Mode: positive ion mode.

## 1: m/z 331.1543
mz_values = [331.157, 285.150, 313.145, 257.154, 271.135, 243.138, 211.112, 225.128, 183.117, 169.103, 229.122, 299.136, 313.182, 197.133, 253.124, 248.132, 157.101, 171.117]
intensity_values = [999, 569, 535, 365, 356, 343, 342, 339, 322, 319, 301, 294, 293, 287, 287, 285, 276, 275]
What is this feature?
Ion formula C19H23O5+; adduct and structure open. Retention 407 s.
Peaks: 157.101: C12H13+; 169.103: C13H13+; 171.117: C13H15+; 183.117: C14H15+; 197.133: C15H17+; 211.112: C15H15O+; 225.128: C16H17O+; 243.138: C16H19O2+ loss of C3H4O3; 253.124: C17H17O2+ loss of C2H6O3; 257.154: C17H21O2+ loss of C2H2O3; 271.135: C17H19O3+ loss of C2H4O2; 285.150: C18H21O3+ loss of CH2O2; 313.145: C19H21O4+ loss of H2O; 331.157: precursor

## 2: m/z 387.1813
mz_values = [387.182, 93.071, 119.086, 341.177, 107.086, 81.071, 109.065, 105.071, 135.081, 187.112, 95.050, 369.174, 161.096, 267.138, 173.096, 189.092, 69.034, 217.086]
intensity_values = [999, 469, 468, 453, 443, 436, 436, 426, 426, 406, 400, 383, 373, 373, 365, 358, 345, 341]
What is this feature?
Ion formula C22H27O6+; adduct and structure open. Retention 407 s.
Peaks: 69.034: C4H5O+; 81.071: C6H9+; 93.071: C7H9+; 95.050: C6H7O+; 105.071: C8H9+; 107.086: C8H11+; 109.065: C7H9O+; 119.086: C9H11+; 135.081: C9H11O+; 161.096: C11H13O+; 173.096: C12H13O+; 187.112: C13H15O+; 189.092: C12H13O2+; 217.086: C13H13O3+; 267.138: C18H19O2+; 341.177: C21H25O4+ loss of CH2O2; 387.182: precursor

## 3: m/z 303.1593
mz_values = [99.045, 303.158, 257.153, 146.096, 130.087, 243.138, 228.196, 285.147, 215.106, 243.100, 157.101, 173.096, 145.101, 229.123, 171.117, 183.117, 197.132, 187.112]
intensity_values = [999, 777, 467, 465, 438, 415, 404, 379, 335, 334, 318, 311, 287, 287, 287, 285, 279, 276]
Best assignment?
Ion formula C18H23O4+; adduct and structure open. Retention 412 s.
Peaks: 99.045: C5H7O2+; 145.101: C11H13+; 157.101: C12H13+; 171.117: C13H15+; 173.096: C12H13O+; 183.117: C14H15+; 187.112: C13H15O+; 197.132: C15H17+; 215.106: C14H15O2+ loss of C4H8O2; 229.123: C15H17O2+ loss of C3H6O2; 243.138: C16H19O2+ loss of C2H4O2; 257.153: C17H21O2+ loss of CH2O2; 303.158: precursor

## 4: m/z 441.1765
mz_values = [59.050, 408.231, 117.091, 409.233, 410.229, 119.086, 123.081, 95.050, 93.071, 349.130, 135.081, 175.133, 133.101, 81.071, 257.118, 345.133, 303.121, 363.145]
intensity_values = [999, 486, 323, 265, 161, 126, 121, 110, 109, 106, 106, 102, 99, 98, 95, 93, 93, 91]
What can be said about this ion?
Likely formula C21H28O10 ([M+H]+, ion C21H29O10+). Retention 417 s.
Peaks: 59.050: C3H7O+; 81.071: C6H9+; 93.071: C7H9+; 95.050: C6H7O+; 117.091: C6H13O2+; 119.086: C9H11+; 135.081: C9H11O+; 175.133: C9H19O3+; 257.118: C16H17O3+; 345.133: C19H21O6+ loss of C2H8O4; 349.130: C18H21O7+ loss of C3H8O3; 363.145: C19H23O7+ loss of C2H6O3

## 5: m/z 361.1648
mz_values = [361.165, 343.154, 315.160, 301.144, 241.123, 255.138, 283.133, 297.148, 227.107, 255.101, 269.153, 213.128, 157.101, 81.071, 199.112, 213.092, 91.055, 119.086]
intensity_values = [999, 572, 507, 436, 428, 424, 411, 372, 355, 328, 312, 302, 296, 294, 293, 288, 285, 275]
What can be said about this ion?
Ion formula C20H25O6+; adduct and structure open. Retention 421 s.
Peaks: 81.071: C6H9+; 91.055: C7H7+; 119.086: C9H11+; 157.101: C12H13+; 199.112: C14H15O+; 213.092: C14H13O2+; 213.128: C15H17O+; 227.107: C15H15O2+; 241.123: C16H17O2+; 255.101: C16H15O3+; 255.138: C17H19O2+; 283.133: C18H19O3+ loss of C2H6O3; 297.148: C19H21O3+ loss of CH2O2 + H2O; 301.144: C18H21O4+ loss of C2H4O2; 315.160: C19H23O4+ loss of CH2O2; 343.154: C20H23O5+ loss of H2O; 361.165: precursor

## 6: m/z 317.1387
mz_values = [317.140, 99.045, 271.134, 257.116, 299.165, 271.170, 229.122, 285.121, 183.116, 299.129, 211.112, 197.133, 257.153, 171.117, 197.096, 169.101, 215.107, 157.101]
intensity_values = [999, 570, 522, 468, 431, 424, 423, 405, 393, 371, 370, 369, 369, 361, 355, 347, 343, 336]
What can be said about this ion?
Ion formula C18H21O5+; adduct and structure open. Retention 422 s.
Peaks: 99.045: C5H7O2+; 157.101: C12H13+; 169.101: C13H13+; 171.117: C13H15+; 197.096: C14H13O+; 197.133: C15H17+; 211.112: C15H15O+; 215.107: C14H15O2+; 271.134: C17H19O3+ loss of CH2O2; 299.129: C18H19O4+ loss of H2O; 317.140: precursor

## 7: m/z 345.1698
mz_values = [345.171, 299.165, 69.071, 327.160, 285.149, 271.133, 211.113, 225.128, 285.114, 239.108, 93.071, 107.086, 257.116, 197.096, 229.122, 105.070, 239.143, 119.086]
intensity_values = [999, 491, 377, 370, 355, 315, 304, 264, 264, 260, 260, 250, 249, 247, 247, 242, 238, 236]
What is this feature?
Ion formula C20H25O5+; adduct and structure open. Retention 424 s.
Peaks: 69.071: C5H9+; 93.071: C7H9+; 105.070: C8H9+; 107.086: C8H11+; 119.086: C9H11+; 197.096: C14H13O+; 211.113: C15H15O+; 225.128: C16H17O+; 229.122: C15H17O2+; 239.108: C16H15O2+; 239.143: C17H19O+; 271.133: C17H19O3+ loss of C3H6O2; 285.114: C17H17O4+ loss of C3H8O; 285.149: C18H21O3+ loss of C2H4O2; 299.165: C19H23O3+ loss of CH2O2; 327.160: C20H23O4+ loss of H2O; 345.171: precursor

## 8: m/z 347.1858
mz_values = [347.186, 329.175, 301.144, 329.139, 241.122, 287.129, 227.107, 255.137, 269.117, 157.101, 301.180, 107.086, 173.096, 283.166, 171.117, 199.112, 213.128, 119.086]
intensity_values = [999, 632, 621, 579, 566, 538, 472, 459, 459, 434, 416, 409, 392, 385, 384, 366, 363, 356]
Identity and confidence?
Ion formula C20H27O5+; adduct and structure open. Retention 425 s.
Peaks: 107.086: C8H11+; 119.086: C9H11+; 157.101: C12H13+; 171.117: C13H15+; 173.096: C12H13O+; 199.112: C14H15O+; 213.128: C15H17O+; 227.107: C15H15O2+; 241.122: C16H17O2+; 255.137: C17H19O2+ loss of C3H8O3; 269.117: C17H17O3+ loss of C3H10O2; 287.129: C17H19O4+ loss of C3H8O; 301.144: C18H21O4+ loss of C2H6O; 301.180: C19H25O3+ loss of CH2O2; 329.175: C20H25O4+ loss of H2O; 347.186: precursor

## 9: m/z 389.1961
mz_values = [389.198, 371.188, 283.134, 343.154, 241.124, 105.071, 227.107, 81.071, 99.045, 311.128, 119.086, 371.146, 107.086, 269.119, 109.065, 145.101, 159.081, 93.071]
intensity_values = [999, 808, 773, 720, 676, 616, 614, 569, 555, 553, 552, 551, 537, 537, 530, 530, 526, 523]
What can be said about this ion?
Ion formula C22H29O6+; adduct and structure open. Retention 432 s.
Peaks: 81.071: C6H9+; 93.071: C7H9+; 99.045: C5H7O2+; 105.071: C8H9+; 107.086: C8H11+; 109.065: C7H9O+; 119.086: C9H11+; 145.101: C11H13+; 159.081: C11H11O+; 227.107: C15H15O2+; 241.124: C16H17O2+; 269.119: C17H17O3+; 283.134: C18H19O3+; 311.128: C19H19O4+ loss of C3H10O2; 343.154: C20H23O5+ loss of C2H6O; 371.188: C22H27O5+ loss of H2O; 389.198: precursor

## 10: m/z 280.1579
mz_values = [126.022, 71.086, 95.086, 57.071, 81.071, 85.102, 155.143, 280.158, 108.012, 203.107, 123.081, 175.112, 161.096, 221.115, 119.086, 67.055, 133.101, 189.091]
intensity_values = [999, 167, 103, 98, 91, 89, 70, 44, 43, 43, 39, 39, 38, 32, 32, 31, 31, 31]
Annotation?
Likely formula C12H25NO4S ([M+H]+, ion C12H26NO4S+). Retention 435 s.
Peaks: 57.071: C4H9+; 71.086: C5H11+; 81.071: C6H9+; 85.102: C6H13+; 95.086: C7H11+; 108.012: C2H6NO2S+; 126.022: C2H8NO3S+; 155.143: C10H19O+; 280.158: precursor

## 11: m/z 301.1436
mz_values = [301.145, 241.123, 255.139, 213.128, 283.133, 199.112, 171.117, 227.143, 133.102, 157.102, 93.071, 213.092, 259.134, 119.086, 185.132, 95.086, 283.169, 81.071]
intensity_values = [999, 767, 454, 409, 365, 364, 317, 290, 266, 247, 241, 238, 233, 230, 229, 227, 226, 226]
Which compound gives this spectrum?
Ion formula C18H21O4+; adduct and structure open. Retention 440 s.
Peaks: 81.071: C6H9+; 93.071: C7H9+; 95.086: C7H11+; 119.086: C9H11+; 157.102: C12H13+; 171.117: C13H15+; 185.132: C14H17+; 199.112: C14H15O+; 213.092: C14H13O2+ loss of C4H8O2; 213.128: C15H17O+ loss of C3H4O3; 227.143: C16H19O+ loss of C2H2O3; 241.123: C16H17O2+ loss of C2H4O2; 255.139: C17H19O2+ loss of CH2O2; 259.134: C16H19O3+ loss of C2H2O; 283.133: C18H19O3+ loss of H2O; 301.145: precursor

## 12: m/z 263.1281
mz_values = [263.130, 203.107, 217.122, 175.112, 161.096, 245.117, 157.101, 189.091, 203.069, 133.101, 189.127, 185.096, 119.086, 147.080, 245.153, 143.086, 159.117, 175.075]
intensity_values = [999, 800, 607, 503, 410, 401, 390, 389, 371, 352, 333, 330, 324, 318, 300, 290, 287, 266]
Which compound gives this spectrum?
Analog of Terrecyclic Acid (C=C1C(=O)CC2C3CCC(C(=O)O)C12CC3(C)C); mass difference +13.9793, +O -H2. That gives C15H18O4 ([M+H]+). The formula is firmer than the structure. Retention 441 s.
Peaks: 119.086: C9H11+; 143.086: C11H11+; 147.080: C10H11O+; 157.101: C12H13+; 159.117: C12H15+; 161.096: C11H13O+; 175.075: C11H11O2+ loss of C4H8O2; 175.112: C12H15O+ loss of C3H4O3; 185.096: C13H13O+ loss of C2H6O3; 189.091: C12H13O2+ loss of C3H6O2; 189.127: C13H17O+ loss of C2H2O3; 203.107: C13H15O2+ loss of C2H4O2; 217.122: C14H17O2+ loss of CH2O2; 263.130: precursor

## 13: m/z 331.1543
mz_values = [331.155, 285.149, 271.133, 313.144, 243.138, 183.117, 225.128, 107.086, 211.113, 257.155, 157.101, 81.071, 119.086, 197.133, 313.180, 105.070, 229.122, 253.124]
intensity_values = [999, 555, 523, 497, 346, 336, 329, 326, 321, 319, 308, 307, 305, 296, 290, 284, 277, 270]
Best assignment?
Ion formula C19H23O5+; adduct and structure open. Retention 441 s.
Peaks: 81.071: C6H9+; 105.070: C8H9+; 107.086: C8H11+; 119.086: C9H11+; 157.101: C12H13+; 183.117: C14H15+; 197.133: C15H17+; 211.113: C15H15O+; 225.128: C16H17O+; 229.122: C15H17O2+; 243.138: C16H19O2+ loss of C3H4O3; 253.124: C17H17O2+ loss of C2H6O3; 257.155: C17H21O2+ loss of C2H2O3; 271.133: C17H19O3+ loss of C2H4O2; 285.149: C18H21O3+ loss of CH2O2; 313.144: C19H21O4+ loss of H2O; 331.155: precursor

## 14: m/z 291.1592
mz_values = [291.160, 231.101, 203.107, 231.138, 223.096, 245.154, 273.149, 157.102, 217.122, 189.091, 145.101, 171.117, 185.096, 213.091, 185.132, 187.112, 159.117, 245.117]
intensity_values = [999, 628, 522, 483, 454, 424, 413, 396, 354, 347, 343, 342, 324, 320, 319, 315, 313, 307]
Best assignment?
Ion formula C17H23O4+; adduct and structure open. Retention 451 s.
Peaks: 145.101: C11H13+; 157.102: C12H13+; 159.117: C12H15+; 171.117: C13H15+; 185.096: C13H13O+; 185.132: C14H17+; 187.112: C13H15O+; 189.091: C12H13O2+; 203.107: C13H15O2+ loss of C4H8O2; 213.091: C14H13O2+ loss of C3H10O2; 217.122: C14H17O2+ loss of C3H6O2; 223.096: C12H15O4+ loss of C5H8; 231.101: C14H15O3+ loss of C3H8O; 231.138: C15H19O2+ loss of C2H4O2; 245.154: C16H21O2+ loss of CH2O2; 273.149: C17H21O3+ loss of H2O; 291.160: precursor

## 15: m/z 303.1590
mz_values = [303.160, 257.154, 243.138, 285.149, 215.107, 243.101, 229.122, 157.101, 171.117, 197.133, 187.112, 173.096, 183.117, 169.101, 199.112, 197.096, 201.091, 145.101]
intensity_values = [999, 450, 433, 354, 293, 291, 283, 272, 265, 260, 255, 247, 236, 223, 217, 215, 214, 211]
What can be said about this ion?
Ion formula C18H23O4+; adduct and structure open. Retention 454 s.
Peaks: 145.101: C11H13+; 157.101: C12H13+; 169.101: C13H13+; 171.117: C13H15+; 173.096: C12H13O+; 183.117: C14H15+; 187.112: C13H15O+; 197.096: C14H13O+; 197.133: C15H17+; 199.112: C14H15O+; 215.107: C14H15O2+ loss of C4H8O2; 229.122: C15H17O2+ loss of C3H6O2; 243.138: C16H19O2+ loss of C2H4O2; 257.154: C17H21O2+ loss of CH2O2; 285.149: C18H21O3+ loss of H2O; 303.160: precursor

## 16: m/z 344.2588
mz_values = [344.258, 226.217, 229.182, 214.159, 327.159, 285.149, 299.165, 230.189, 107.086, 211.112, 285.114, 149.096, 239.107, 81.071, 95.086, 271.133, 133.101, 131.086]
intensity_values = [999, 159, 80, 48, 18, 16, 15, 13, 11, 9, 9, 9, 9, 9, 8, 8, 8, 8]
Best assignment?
Ion formula C22H34NO2+; adduct and structure open. Retention 456 s.
Peaks: 81.071: C6H9+; 95.086: C7H11+; 107.086: C8H11+; 131.086: C10H11+; 149.096: C10H13O+; 214.159: C15H20N+; 226.217: C14H28NO+; 229.182: C16H23N+•; 344.258: precursor

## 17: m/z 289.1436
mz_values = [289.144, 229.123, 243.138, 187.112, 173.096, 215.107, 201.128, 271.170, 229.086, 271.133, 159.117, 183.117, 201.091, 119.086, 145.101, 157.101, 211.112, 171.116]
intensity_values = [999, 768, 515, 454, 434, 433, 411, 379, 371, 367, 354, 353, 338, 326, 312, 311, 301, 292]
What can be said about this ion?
Ion formula C17H21O4+; adduct and structure open. Retention 468 s.
Peaks: 119.086: C9H11+; 145.101: C11H13+; 157.101: C12H13+; 159.117: C12H15+; 173.096: C12H13O+; 183.117: C14H15+; 187.112: C13H15O+; 201.091: C13H13O2+ loss of C4H8O2; 201.128: C14H17O+ loss of C3H4O3; 211.112: C15H15O+ loss of C2H6O3; 215.107: C14H15O2+ loss of C3H6O2; 229.086: C14H13O3+ loss of C3H8O; 229.123: C15H17O2+ loss of C2H4O2; 243.138: C16H19O2+ loss of CH2O2; 271.133: C17H19O3+ loss of H2O; 289.144: precursor

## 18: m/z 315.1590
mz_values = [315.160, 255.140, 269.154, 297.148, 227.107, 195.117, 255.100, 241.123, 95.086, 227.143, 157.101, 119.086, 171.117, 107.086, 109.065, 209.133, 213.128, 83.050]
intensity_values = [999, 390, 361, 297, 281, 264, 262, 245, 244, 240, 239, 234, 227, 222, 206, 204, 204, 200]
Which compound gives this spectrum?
Ion formula C19H23O4+; adduct and structure open. Retention 470 s.
Peaks: 83.050: C5H7O+; 95.086: C7H11+; 107.086: C8H11+; 109.065: C7H9O+; 119.086: C9H11+; 171.117: C13H15+; 195.117: C15H15+; 209.133: C16H17+; 213.128: C15H17O+; 227.107: C15H15O2+ loss of C4H8O2; 227.143: C16H19O+ loss of C3H4O3; 241.123: C16H17O2+ loss of C3H6O2; 255.140: C17H19O2+ loss of C2H4O2; 269.154: C18H21O2+ loss of CH2O2; 297.148: C19H21O3+ loss of H2O; 315.160: precursor

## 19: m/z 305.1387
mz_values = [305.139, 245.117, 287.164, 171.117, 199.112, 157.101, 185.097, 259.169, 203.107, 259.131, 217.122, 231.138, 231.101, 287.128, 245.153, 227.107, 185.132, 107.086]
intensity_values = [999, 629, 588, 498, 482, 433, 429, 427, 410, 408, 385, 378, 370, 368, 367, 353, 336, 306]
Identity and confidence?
Ion formula C17H21O5+; adduct and structure open. Retention 476 s.
Peaks: 107.086: C8H11+; 157.101: C12H13+; 171.117: C13H15+; 185.097: C13H13O+; 185.132: C14H17+; 199.112: C14H15O+; 203.107: C13H15O2+; 217.122: C14H17O2+ loss of C3H4O3; 227.107: C15H15O2+ loss of C2H6O3; 231.138: C15H19O2+ loss of C2H2O3; 245.117: C15H17O3+ loss of C2H4O2; 287.128: C17H19O4+ loss of H2O; 305.139: precursor

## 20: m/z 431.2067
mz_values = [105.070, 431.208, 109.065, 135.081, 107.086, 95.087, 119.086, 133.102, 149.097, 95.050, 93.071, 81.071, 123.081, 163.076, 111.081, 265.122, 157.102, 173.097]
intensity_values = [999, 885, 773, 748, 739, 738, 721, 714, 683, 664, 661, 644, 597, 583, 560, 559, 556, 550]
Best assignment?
Likely formula C24H30O7 ([M+H]+, ion C24H31O7+). Retention 477 s.
Peaks: 81.071: C6H9+; 93.071: C7H9+; 95.050: C6H7O+; 95.087: C7H11+; 105.070: C8H9+; 107.086: C8H11+; 109.065: C7H9O+; 111.081: C7H11O+; 119.086: C9H11+; 135.081: C9H11O+; 149.097: C10H13O+; 157.102: C12H13+; 163.076: C10H11O2+; 173.097: C12H13O+; 265.122: C18H17O2+; 431.208: precursor

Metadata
Source given for the study: environmental samples
Run details: material: marine dissolved organic matter, PPL extract; method: laboratory 12; extract: PPL solid-phase extraction
Title: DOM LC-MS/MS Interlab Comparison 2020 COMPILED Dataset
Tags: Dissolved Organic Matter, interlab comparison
